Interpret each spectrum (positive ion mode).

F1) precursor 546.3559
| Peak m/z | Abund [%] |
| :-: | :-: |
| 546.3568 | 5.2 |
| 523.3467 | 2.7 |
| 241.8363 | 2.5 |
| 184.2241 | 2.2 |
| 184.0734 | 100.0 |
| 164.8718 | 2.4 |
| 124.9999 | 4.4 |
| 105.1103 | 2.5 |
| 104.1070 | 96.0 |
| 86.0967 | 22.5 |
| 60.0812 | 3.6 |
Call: [M+H]+ of LPC 20:3, C28H52NO7P (rule-based lipid annotation). The chain is known only by its carbons and double bonds. Retention time: 375 s.
Assigned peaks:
- 86.0967 C5H12N+
- 104.1070 C5H14NO+
- 124.9999 C2H6O4P+
- 184.0734 C5H15NO4P+
- 546.3568 C28H53NO7P+ (precursor)

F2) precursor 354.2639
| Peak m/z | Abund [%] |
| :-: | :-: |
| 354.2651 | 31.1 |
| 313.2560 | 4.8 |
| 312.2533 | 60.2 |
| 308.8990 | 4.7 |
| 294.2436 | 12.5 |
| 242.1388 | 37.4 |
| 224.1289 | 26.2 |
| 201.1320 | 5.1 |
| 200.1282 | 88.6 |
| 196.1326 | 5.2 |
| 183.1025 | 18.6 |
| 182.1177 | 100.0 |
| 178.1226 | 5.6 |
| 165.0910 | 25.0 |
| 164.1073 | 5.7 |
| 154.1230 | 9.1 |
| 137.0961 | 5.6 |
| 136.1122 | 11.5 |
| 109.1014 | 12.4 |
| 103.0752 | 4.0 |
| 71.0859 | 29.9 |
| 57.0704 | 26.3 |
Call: Ion formula C20H36NO4+; adduct and structure open. Estimated probability 1.00. Retention time: 376 s.
Assigned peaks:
- 57.0704 C4H9+
- 71.0859 C5H11+
- 109.1014 C8H13+
- 136.1122 C9H14N+
- 137.0961 C9H13O+
- 154.1230 C9H16NO+
- 164.1073 C10H14NO+
- 165.0910 C10H13O2+
- 178.1226 C11H16NO+
- 182.1177 C10H16NO2+
- 183.1025 C10H15O3+
- 196.1326 C11H18NO2+
- 200.1282 C10H18NO3+
- 224.1289 C12H18NO3+
- 242.1388 C12H20NO4+
- 294.2436 C18H32NO2+ (C2H4O2 lost)
- 312.2533 C18H34NO3+ (C2H2O lost)
- 354.2651 C20H36NO4+ (precursor)

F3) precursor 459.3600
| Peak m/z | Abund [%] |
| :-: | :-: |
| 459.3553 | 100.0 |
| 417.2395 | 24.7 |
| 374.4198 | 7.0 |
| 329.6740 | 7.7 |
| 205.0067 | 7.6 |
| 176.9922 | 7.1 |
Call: Unassigned. Retention time: 380 s.

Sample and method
Source: Mus musculus
Mass spectrometer: Q Exactive
Preparation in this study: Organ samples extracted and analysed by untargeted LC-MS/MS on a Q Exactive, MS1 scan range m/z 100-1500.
Run details: sex: female; material: heart
Study: ABX 3D Mouse Plates 22-28
Accession: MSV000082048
